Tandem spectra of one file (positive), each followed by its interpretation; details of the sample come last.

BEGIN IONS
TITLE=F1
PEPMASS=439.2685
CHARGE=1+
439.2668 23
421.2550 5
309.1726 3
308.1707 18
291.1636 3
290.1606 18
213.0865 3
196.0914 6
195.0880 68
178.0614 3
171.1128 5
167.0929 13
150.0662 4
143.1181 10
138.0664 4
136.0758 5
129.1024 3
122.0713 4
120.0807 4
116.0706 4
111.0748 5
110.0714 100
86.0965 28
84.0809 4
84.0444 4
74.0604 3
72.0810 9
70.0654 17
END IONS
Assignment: Ion C20H35N6O5+, likely [M+H]+ of C20H34N6O5; structure open. Retention time: 1.9 min.
Peak assignments: 70.0654 = C4H8N+ | 72.0810 = C4H10N+ | 86.0965 = C5H12N+ | 110.0714 = C5H8N3+ | 116.0706 = C5H10NO2+ | 136.0758 = C8H10NO+ | 143.1181 = C7H15N2O+ | 167.0929 = C7H11N4O+ | 171.1128 = C8H15N2O2+ | 195.0880 = C8H11N4O2+ | 290.1606 = C14H20N5O2+ | 308.1707 = C14H22N5O3+ | 421.2550 = C20H33N6O4+ | 439.2668 = C20H35N6O5+ (precursor)

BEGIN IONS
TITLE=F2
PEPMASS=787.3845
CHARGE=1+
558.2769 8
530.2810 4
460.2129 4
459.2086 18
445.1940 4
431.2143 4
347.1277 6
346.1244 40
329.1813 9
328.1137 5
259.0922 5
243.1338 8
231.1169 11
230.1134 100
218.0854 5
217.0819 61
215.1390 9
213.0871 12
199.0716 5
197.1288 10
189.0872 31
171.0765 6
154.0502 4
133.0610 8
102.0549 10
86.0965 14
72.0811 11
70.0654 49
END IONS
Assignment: Ion C33H55N8O14+, likely [M+H]+ of C33H54N8O14; structure open. Class: Carboxylic acids and derivatives. Retention time: 2.0 min.
Peak assignments: 70.0654 = C4H8N+ | 72.0811 = C4H10N+ | 86.0965 = C5H12N+ | 102.0549 = C4H8NO2+ | 133.0610 = C4H9N2O3+ | 154.0502 = C7H8NO3+ | 171.0765 = C7H11N2O3+ | 189.0872 = C7H13N2O4+ | 197.1288 = C10H17N2O2+ | 199.0716 = C8H11N2O4+ | 213.0871 = C9H13N2O4+ | 215.1390 = C10H19N2O3+ | 217.0819 = C8H13N2O5+ | 230.1134 = C9H16N3O4+ | 243.1338 = C11H19N2O4+ | 259.0922 = C10H15N2O6+
Candidates for C33H54N8O14 [M+H]+, with the chance of each: CCC(C)C(NC(=O)C(CCC(=O)O)NC(=O)C(CCC(=O)O)NC(=O)C(N)CO)C(=O)NC(C(=O)N1CCCC1C(=O)NC(CC(N)=O)C(=O)O)C(C)C (in silico) (0.11) | none of these (0.89)

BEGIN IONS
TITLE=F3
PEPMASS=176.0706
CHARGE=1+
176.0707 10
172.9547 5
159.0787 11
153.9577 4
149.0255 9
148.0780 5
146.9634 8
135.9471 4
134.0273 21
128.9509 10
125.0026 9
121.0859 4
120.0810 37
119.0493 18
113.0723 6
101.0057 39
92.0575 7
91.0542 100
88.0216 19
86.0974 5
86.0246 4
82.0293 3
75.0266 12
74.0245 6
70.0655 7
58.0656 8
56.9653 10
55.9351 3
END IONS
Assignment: Ion C10H10NO2+, likely [M+H]+ of C10H9NO2; structure open. Retention time: 2.0 min.
Peak assignments: 74.0245 = C2H4NO2+ | 86.0246 = C3H4NO2+ | 91.0542 = C7H7+ | 119.0493 = C8H7O+ | 120.0810 = C8H10N+ | 176.0707 = C10H10NO2+ (precursor)
Candidates for C10H11NO3 [M+H-H2O]+, with the chance of each: Phenylacetylglycine, O=C(O)CNC(=O)Cc1ccccc1 (0.12) | none of these (0.88)

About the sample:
Species: Mus musculus
MS platform: Q Exactive
Study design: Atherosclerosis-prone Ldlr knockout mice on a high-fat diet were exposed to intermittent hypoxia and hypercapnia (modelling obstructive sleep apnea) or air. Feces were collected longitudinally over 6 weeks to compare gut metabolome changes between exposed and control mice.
Health: obstructive sleep apnea model
Time: age 10.5 weeks
Material: feces
Genotype: Ldlr knockout
Method: RPLC positive mode Q Exactive
Medium: high-fat diet
Treatment: intermittent hypoxia and hypercapnia
Data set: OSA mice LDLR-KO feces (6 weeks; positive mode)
